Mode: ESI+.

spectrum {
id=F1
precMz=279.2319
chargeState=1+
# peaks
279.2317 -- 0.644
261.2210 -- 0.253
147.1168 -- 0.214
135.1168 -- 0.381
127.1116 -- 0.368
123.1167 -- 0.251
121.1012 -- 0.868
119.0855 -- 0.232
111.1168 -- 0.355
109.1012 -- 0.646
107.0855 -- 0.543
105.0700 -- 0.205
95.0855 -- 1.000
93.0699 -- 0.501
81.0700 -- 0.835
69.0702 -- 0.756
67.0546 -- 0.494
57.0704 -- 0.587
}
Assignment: The ion is C18H31O2+. Class: Fatty Acyls. It comes off at 318 s.
Peak assignments: 57.0704 C4H9+ | 67.0546 C5H7+ | 69.0702 C5H9+ | 81.0700 C6H9+ | 93.0699 C7H9+ | 95.0855 C7H11+ | 105.0700 C8H9+ | 107.0855 C8H11+ | 109.1012 C8H13+ | 111.1168 C8H15+ | 119.0855 C9H11+ | 121.1012 C9H13+ | 123.1167 C9H15+ | 127.1116 C8H15O+ | 135.1168 C10H15+ | 147.1168 C11H15+ | 261.2210 C18H29O+ (loss of H2O) | 279.2317 C18H31O2+ precursor

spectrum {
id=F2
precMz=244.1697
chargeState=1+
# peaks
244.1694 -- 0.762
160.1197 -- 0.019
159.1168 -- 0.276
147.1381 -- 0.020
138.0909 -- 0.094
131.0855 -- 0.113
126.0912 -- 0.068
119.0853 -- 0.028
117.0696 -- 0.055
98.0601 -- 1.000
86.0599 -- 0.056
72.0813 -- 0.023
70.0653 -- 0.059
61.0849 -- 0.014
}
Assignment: Tentative composition C16H22NO+. It comes off at 320 s.
Peak assignments: 70.0653 C4H8N+ | 86.0599 C4H8NO+ | 98.0601 C5H8NO+ | 117.0696 C9H9+ | 126.0912 C7H12NO+ | 131.0855 C10H11+ | 138.0909 C8H12NO+ | 159.1168 C12H15+ (loss of C4H7NO) | 244.1694 C16H22NO+ precursor

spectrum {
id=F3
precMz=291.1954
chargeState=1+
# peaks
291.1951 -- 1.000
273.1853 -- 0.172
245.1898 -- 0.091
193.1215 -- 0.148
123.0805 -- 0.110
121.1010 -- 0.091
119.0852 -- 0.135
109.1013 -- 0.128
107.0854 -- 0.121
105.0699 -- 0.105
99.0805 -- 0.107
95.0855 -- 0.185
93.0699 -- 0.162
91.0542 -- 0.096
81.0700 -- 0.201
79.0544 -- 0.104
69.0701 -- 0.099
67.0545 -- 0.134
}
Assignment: Level 3: related to FA 18:4, with +O -H2 (+13.9793 Da). Formula C18H26O3, [M+H]+. Likely change: CH2 oxidized to a carbonyl. The scaffold is a hypothesis. It comes off at 323 s.
Peak assignments: 67.0545 C5H7+ | 69.0701 C5H9+ | 79.0544 C6H7+ | 81.0700 C6H9+ | 91.0542 C7H7+ | 93.0699 C7H9+ | 95.0855 C7H11+ | 99.0805 C6H11O+ | 105.0699 C8H9+ | 107.0854 C8H11+ | 109.1013 C8H13+ | 119.0852 C9H11+ | 121.1010 C9H13+ | 123.0805 C8H11O+ | 193.1215 C12H17O2+ (loss of C6H10O) | 273.1853 C18H25O2+ (loss of H2O) | 291.1951 C18H27O3+ precursor

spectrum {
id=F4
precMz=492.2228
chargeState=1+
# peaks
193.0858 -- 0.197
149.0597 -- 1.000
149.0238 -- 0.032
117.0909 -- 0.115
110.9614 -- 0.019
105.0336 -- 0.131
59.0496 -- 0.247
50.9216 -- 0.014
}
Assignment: C25H34NO9+; most likely C25H30O9 as [M+NH4]+. No structure assigned. It comes off at 324 s.
Peak assignments: 59.0496 C3H7O+ | 105.0336 C7H5O+ | 117.0909 C6H13O2+ | 149.0597 C9H9O2+ | 193.0858 C11H13O3+

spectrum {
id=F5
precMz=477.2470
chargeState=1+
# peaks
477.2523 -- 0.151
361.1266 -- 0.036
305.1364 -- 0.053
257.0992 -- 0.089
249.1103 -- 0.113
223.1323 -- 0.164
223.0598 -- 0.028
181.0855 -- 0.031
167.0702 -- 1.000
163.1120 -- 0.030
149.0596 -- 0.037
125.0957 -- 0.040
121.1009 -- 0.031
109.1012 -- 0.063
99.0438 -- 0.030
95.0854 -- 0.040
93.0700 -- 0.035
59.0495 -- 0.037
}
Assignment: Not annotated. It comes off at 325 s.

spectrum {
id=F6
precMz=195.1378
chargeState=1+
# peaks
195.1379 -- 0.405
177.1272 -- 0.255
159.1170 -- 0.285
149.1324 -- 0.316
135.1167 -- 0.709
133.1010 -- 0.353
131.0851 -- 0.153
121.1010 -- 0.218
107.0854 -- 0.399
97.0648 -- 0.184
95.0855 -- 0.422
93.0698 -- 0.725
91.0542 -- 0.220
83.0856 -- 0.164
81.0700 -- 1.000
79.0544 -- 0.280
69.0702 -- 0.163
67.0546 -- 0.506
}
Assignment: The ion is C12H19O2+. It comes off at 326 s.
Peak assignments: 67.0546 C5H7+ | 69.0702 C5H9+ | 79.0544 C6H7+ | 81.0700 C6H9+ | 83.0856 C6H11+ | 91.0542 C7H7+ | 93.0698 C7H9+ | 95.0855 C7H11+ | 97.0648 C6H9O+ (loss of C6H10O) | 107.0854 C8H11+ (loss of C4H8O2) | 121.1010 C9H13+ (loss of C3H6O2) | 131.0851 C10H11+ (loss of C2H8O2) | 133.1010 C10H13+ (loss of C2H6O2) | 135.1167 C10H15+ (loss of C2H4O2) | 149.1324 C11H17+ (loss of CH2O2) | 159.1170 C12H15+ (loss of 2 H2O) | 177.1272 C12H17O+ (loss of H2O) | 195.1379 C12H19O2+ precursor

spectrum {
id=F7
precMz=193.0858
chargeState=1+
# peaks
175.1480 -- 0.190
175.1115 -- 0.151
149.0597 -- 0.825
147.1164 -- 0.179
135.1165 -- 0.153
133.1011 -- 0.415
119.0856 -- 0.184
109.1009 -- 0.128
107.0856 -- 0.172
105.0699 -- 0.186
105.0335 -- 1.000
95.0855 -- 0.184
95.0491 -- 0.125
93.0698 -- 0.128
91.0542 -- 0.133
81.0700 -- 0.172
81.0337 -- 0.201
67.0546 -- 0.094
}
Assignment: The ion is C11H13O3+. Possibly an in-source product of F4. It comes off at 327 s.
Peak assignments: 67.0546 C5H7+ | 81.0337 C5H5O+ | 81.0700 C6H9+ | 91.0542 C7H7+ | 93.0698 C7H9+ | 95.0491 C6H7O+ (loss of C5H6O2) | 95.0855 C7H11+ (loss of C4H2O3) | 105.0335 C7H5O+ (loss of C4H8O2) | 105.0699 C8H9+ (loss of C3H4O3) | 107.0856 C8H11+ (loss of C3H2O3) | 109.1009 C8H13+ (loss of C3O3) | 119.0856 C9H11+ (loss of C2H2O3) | 149.0597 C9H9O2+ (loss of C2H4O)

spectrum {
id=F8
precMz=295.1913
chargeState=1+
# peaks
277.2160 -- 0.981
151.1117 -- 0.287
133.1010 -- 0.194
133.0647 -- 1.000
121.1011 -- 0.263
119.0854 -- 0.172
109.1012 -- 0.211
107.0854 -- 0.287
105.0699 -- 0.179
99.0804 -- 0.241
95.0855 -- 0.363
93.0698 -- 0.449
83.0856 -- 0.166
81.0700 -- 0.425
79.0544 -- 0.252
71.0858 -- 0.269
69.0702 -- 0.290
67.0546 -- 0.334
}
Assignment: The ion is C17H27O4+. It comes off at 332 s.
Peak assignments: 67.0546 C5H7+ | 69.0702 C5H9+ | 71.0858 C5H11+ | 79.0544 C6H7+ | 81.0700 C6H9+ | 83.0856 C6H11+ | 93.0698 C7H9+ | 95.0855 C7H11+ | 99.0804 C6H11O+ | 105.0699 C8H9+ | 107.0854 C8H11+ | 109.1012 C8H13+ | 119.0854 C9H11+ | 121.1011 C9H13+ | 133.0647 C9H9O+ | 133.1010 C10H13+ | 151.1117 C10H15O+

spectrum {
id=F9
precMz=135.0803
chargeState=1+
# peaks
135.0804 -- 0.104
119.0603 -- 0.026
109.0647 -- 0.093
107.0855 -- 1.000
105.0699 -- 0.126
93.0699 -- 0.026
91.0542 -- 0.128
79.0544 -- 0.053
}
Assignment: The ion is C9H11O+. Class: Benzene and substituted derivatives. It comes off at 333 s.
Peak assignments: 79.0544 C6H7+ (loss of C3H4O) | 91.0542 C7H7+ (loss of C2H4O) | 105.0699 C8H9+ (loss of CH2O) | 107.0855 C8H11+ (loss of CO) | 109.0647 C7H9O+ (loss of C2H2) | 135.0804 C9H11O+ precursor

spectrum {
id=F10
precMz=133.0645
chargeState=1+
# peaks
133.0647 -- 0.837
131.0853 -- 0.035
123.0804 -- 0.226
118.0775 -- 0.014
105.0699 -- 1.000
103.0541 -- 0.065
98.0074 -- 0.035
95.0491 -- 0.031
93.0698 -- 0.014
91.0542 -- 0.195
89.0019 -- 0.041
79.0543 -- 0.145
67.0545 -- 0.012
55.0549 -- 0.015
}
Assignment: The ion is C9H9O+. It comes off at 334 s.
Peak assignments: 79.0543 C6H7+ (loss of C3H2O) | 91.0542 C7H7+ (loss of C2H2O) | 103.0541 C8H7+ (loss of CH2O) | 105.0699 C8H9+ (loss of CO) | 133.0647 C9H9O+ precursor

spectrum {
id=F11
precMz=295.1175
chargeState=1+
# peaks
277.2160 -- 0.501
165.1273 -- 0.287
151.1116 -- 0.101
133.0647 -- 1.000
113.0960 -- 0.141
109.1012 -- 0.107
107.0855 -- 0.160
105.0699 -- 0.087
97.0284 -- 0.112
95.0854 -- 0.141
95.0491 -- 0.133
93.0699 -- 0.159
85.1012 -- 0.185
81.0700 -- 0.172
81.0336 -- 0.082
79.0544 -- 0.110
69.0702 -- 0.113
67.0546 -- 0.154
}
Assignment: The ion is C15H19O6+. It comes off at 334 s.
Peak assignments: 67.0546 C5H7+ | 69.0702 C5H9+ | 79.0544 C6H7+ | 81.0336 C5H5O+ | 81.0700 C6H9+ | 85.1012 C6H13+ | 93.0699 C7H9+ | 95.0491 C6H7O+ | 95.0854 C7H11+ | 97.0284 C5H5O2+ | 105.0699 C8H9+ | 107.0855 C8H11+ | 109.1012 C8H13+ | 113.0960 C7H13O+ | 133.0647 C9H9O+ | 151.1116 C10H15O+ | 165.1273 C11H17O+

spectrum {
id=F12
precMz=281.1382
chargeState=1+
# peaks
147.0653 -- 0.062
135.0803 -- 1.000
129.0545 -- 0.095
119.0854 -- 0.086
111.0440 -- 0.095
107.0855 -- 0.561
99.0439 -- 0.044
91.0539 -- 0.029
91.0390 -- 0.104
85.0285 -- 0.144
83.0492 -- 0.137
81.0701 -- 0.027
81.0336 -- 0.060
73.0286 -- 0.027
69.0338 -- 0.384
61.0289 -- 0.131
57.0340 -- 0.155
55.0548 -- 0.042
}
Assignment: The ion is C15H21O5+. It comes off at 335 s.
Chance of each structure for C15H22O6 [M+H-H2O]+: Cc1ccc(C2OC(CO)C(O)C(C(O)CO)O2)cc1C (27%) | Cc1ccc(C2OCC(O)C(C(O)C(O)CO)O2)cc1C (9%) | Cc1ccc(C2OCC(O)C(C(O)C(O)CO)O2)c(C)c1 (7%) | none of these (57%)
Peak assignments: 55.0548 C4H7+ | 57.0340 C3H5O+ | 61.0289 C2H5O2+ | 69.0338 C4H5O+ | 81.0336 C5H5O+ | 83.0492 C5H7O+ | 85.0285 C4H5O2+ | 91.0390 C3H7O3+ | 99.0439 C5H7O2+ | 107.0855 C8H11+ | 111.0440 C6H7O2+ | 119.0854 C9H11+ | 129.0545 C6H9O3+ | 135.0803 C9H11O+ | 147.0653 C6H11O4+

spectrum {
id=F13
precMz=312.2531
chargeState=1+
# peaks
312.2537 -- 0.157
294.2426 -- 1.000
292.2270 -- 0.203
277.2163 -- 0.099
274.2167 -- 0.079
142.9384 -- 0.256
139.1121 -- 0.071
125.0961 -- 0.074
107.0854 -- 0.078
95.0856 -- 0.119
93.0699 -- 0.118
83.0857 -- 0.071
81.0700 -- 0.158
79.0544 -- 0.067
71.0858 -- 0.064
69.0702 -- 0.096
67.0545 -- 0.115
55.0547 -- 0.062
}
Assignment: The ion is C18H34NO3+. It comes off at 338 s.
Peak assignments: 55.0547 C4H7+ | 67.0545 C5H7+ | 69.0702 C5H9+ | 71.0858 C5H11+ | 79.0544 C6H7+ | 81.0700 C6H9+ | 83.0857 C6H11+ | 93.0699 C7H9+ | 95.0856 C7H11+ | 107.0854 C8H11+ | 125.0961 C8H13O+ | 139.1121 C9H15O+ | 277.2163 C18H29O2+ (loss of H2O + NH3) | 294.2426 C18H32NO2+ (loss of H2O) | 312.2537 C18H34NO3+ precursor

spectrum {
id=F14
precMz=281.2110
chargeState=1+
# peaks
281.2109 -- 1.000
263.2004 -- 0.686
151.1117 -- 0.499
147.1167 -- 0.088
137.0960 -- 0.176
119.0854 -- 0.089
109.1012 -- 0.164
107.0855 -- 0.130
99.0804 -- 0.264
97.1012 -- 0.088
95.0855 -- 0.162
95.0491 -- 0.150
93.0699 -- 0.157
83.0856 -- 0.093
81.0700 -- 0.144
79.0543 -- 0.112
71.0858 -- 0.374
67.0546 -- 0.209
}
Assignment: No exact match. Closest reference: FA 18:3;O2 ([M+H-H2O]+ 293.2111), shifted by -12.0000 (-C). That gives C17H29O3+. The formula is firmer than the structure. It comes off at 339 s.
Peak assignments: 67.0546 C5H7+ | 71.0858 C5H11+ | 79.0543 C6H7+ | 81.0700 C6H9+ | 83.0856 C6H11+ | 93.0699 C7H9+ | 95.0491 C6H7O+ | 95.0855 C7H11+ | 97.1012 C7H13+ | 99.0804 C6H11O+ | 107.0855 C8H11+ | 109.1012 C8H13+ | 119.0854 C9H11+ | 137.0960 C9H13O+ | 147.1167 C11H15+ | 151.1117 C10H15O+ | 263.2004 C17H27O2+ (loss of H2O) | 281.2109 C17H29O3+ precursor

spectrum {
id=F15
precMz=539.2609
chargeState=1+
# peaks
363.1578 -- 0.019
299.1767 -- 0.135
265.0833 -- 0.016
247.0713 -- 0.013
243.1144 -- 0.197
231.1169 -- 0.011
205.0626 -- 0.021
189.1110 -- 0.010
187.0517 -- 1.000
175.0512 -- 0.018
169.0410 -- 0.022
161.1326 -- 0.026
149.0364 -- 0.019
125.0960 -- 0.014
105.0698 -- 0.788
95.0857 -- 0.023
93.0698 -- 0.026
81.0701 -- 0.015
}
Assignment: Unknown. It comes off at 341 s.

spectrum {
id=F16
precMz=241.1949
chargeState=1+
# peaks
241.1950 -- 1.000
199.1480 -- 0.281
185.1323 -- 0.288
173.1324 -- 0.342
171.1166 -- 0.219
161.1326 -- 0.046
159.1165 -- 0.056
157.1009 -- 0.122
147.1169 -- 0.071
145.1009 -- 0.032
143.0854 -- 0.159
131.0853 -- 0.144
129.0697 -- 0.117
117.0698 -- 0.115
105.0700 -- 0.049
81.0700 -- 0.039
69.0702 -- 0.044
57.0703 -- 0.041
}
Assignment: The ion is C18H25+. It comes off at 342 s.
Peak assignments: 57.0703 C4H9+ | 69.0702 C5H9+ | 81.0700 C6H9+ | 105.0700 C8H9+ | 117.0698 C9H9+ | 129.0697 C10H9+ | 131.0853 C10H11+ | 143.0854 C11H11+ (loss of C7H14) | 145.1009 C11H13+ (loss of C7H12) | 147.1169 C11H15+ (loss of C7H10) | 157.1009 C12H13+ (loss of C6H12) | 159.1165 C12H15+ (loss of C6H10) | 161.1326 C12H17+ (loss of C6H8) | 171.1166 C13H15+ (loss of C5H10) | 173.1324 C13H17+ (loss of C5H8) | 185.1323 C14H17+ (loss of C4H8) | 199.1480 C15H19+ (loss of C3H6) | 241.1950 C18H25+ precursor

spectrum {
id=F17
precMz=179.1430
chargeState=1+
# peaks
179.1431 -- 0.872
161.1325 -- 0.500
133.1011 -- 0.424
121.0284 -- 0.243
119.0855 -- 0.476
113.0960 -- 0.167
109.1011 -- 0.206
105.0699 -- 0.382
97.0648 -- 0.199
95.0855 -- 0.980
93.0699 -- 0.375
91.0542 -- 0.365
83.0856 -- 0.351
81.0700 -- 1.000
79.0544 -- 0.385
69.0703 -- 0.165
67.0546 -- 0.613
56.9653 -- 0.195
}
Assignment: The ion is C12H19O+. It comes off at 342 s.
Peak assignments: 67.0546 C5H7+ | 69.0703 C5H9+ | 79.0544 C6H7+ | 81.0700 C6H9+ (loss of C6H10O) | 83.0856 C6H11+ (loss of C6H8O) | 91.0542 C7H7+ (loss of C5H12O) | 93.0699 C7H9+ (loss of C5H10O) | 95.0855 C7H11+ (loss of C5H8O) | 97.0648 C6H9O+ (loss of C6H10) | 105.0699 C8H9+ (loss of C4H10O) | 109.1011 C8H13+ (loss of C4H6O) | 113.0960 C7H13O+ (loss of C5H6) | 119.0855 C9H11+ (loss of C3H8O) | 133.1011 C10H13+ (loss of C2H6O) | 161.1325 C12H17+ (loss of H2O) | 179.1431 C12H19O+ precursor

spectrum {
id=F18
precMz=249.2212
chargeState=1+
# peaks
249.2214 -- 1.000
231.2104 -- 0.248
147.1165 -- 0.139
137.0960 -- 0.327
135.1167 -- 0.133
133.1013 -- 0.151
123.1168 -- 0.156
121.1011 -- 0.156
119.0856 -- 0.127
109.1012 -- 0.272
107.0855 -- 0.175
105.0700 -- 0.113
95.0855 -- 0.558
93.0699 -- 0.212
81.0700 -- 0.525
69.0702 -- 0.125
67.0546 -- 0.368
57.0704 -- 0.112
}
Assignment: The ion is C17H29O+. It comes off at 343 s.
Peak assignments: 57.0704 C4H9+ | 67.0546 C5H7+ | 69.0702 C5H9+ | 81.0700 C6H9+ | 93.0699 C7H9+ | 95.0855 C7H11+ | 105.0700 C8H9+ | 107.0855 C8H11+ | 109.1012 C8H13+ | 119.0856 C9H11+ | 121.1011 C9H13+ | 123.1168 C9H15+ | 133.1013 C10H13+ | 135.1167 C10H15+ | 137.0960 C9H13O+ | 147.1165 C11H15+ | 231.2104 C17H27+ (loss of H2O) | 249.2214 C17H29O+ precursor

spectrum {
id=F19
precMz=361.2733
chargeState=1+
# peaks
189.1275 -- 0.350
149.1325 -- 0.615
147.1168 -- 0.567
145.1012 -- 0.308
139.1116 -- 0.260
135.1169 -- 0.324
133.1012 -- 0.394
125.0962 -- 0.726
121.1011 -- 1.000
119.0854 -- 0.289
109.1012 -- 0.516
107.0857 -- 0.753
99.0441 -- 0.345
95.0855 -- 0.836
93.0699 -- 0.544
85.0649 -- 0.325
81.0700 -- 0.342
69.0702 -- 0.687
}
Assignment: The ion is C23H37O3+. It comes off at 345 s.
Peak assignments: 69.0702 C5H9+ | 81.0700 C6H9+ | 85.0649 C5H9O+ | 93.0699 C7H9+ | 95.0855 C7H11+ | 99.0441 C5H7O2+ | 107.0857 C8H11+ | 109.1012 C8H13+ | 119.0854 C9H11+ | 121.1011 C9H13+ | 125.0962 C8H13O+ | 133.1012 C10H13+ | 135.1169 C10H15+ | 139.1116 C9H15O+ | 145.1012 C11H13+ | 147.1168 C11H15+ | 149.1325 C11H17+ | 189.1275 C13H17O+

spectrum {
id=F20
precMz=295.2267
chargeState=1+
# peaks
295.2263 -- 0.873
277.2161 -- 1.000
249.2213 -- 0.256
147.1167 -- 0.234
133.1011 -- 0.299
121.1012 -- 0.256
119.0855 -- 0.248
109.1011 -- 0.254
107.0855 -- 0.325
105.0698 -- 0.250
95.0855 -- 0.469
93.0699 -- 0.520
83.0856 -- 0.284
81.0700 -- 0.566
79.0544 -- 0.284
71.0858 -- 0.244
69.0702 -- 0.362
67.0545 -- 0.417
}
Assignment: The ion is C18H31O3+. It comes off at 346 s.
Peak assignments: 67.0545 C5H7+ | 69.0702 C5H9+ | 71.0858 C5H11+ | 79.0544 C6H7+ | 81.0700 C6H9+ | 83.0856 C6H11+ | 93.0699 C7H9+ | 95.0855 C7H11+ | 105.0698 C8H9+ | 107.0855 C8H11+ | 109.1011 C8H13+ | 119.0855 C9H11+ | 121.1012 C9H13+ | 133.1011 C10H13+ | 147.1167 C11H15+ | 249.2213 C17H29O+ (loss of CH2O2) | 277.2161 C18H29O2+ (loss of H2O) | 295.2263 C18H31O3+ precursor

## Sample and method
Source given for the study: environmental samples
Mass spectrometer: Q Exactive
Method: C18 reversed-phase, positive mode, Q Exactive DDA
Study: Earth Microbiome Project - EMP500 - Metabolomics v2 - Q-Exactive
